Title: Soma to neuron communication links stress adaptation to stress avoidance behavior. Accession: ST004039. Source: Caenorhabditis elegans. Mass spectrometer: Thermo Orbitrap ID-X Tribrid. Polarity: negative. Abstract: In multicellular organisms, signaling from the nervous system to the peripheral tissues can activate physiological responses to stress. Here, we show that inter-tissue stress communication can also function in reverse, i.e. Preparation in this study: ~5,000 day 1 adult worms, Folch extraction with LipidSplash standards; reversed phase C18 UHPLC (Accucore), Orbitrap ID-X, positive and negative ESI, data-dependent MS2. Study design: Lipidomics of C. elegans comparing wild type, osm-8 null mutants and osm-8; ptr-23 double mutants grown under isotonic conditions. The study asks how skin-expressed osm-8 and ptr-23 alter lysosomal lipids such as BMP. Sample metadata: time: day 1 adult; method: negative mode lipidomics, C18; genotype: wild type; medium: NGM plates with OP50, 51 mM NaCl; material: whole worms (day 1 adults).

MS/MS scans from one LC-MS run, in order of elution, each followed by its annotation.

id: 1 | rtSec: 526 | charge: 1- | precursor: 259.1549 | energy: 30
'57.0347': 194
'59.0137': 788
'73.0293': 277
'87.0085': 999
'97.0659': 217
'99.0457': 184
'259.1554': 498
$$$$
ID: Composition C13H23O5-; not identified further. (p = 1.00).
Annotated peaks: 57.0347 C3H5O-; 59.0137 C2H3O2-; 73.0293 C3H5O2- (C10H18O3 lost); 87.0085 C3H3O3- (C10H20O2 lost); 97.0659 C6H9O- (C7H14O4 lost); 99.0457 C5H7O2- (C8H16O3 lost); 259.1554 C13H23O5- precursor

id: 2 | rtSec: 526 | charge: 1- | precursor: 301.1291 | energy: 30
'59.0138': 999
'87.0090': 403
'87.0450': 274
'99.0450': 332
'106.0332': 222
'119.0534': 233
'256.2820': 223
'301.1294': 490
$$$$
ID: Composition C14H21O7-; not identified further. (p = 0.99).
Annotated peaks: 59.0138 C2H3O2-; 87.0090 C3H3O3-; 87.0450 C4H7O2-; 99.0450 C5H7O2-; 301.1294 C14H21O7- precursor

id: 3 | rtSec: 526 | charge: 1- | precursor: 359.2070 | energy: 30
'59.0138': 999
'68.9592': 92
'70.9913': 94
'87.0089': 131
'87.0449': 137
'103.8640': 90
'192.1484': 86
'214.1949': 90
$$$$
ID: Composition C18H31O7-; not identified further. (p = 0.98).
Annotated peaks: 59.0138 C2H3O2-; 87.0089 C3H3O3-; 87.0449 C4H7O2-

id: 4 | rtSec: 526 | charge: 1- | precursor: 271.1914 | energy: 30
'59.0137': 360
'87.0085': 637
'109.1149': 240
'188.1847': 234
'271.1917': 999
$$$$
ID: Composition C15H27O4-; not identified further. (p = 0.91).
Annotated peaks: 59.0137 C2H3O2-; 87.0085 C3H3O3- (C12H24O lost); 271.1917 C15H27O4- precursor

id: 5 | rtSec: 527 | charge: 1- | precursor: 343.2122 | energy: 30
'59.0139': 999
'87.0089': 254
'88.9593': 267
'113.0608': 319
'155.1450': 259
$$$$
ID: Composition C18H31O6-; not identified further. (p = 0.92).
Annotated peaks: 59.0139 C2H3O2-; 87.0089 C3H3O3-; 113.0608 C6H9O2-; 155.1450 C10H19O- (C8H12O5 lost)

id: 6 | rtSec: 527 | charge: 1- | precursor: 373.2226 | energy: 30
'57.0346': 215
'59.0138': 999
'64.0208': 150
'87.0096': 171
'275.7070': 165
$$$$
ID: Composition C19H33O7-; not identified further. (p = 0.99).
Annotated peaks: 57.0346 C3H5O-; 59.0138 C2H3O2-; 87.0096 C3H3O3-

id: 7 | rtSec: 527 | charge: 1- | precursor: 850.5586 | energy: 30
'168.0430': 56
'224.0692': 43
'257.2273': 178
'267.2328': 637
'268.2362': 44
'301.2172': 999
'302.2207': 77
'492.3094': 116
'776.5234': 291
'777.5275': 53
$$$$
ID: [M+CH3COO]- of PC 17:1_20:5, C45H78NO8P (rule-based lipid annotation).
Annotated peaks: 168.0430 C4H11NO4P-; 224.0692 C7H15NO5P-; 257.2273 C19H29-; 267.2328 C17H31O2-; 301.2172 C20H29O2-; 492.3094 C24H47NO7P-; 776.5234 C44H75NO8P- (C3H6O2 lost)

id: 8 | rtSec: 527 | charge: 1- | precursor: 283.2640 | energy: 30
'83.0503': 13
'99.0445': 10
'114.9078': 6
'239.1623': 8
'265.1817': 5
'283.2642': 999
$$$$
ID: Composition C18H35O2-; not identified further. May be an in-source fragment. (p = 0.96).
Annotated peaks: 83.0503 C5H7O-; 99.0445 C5H7O2- (C13H28 lost); 283.2642 C18H35O2- precursor
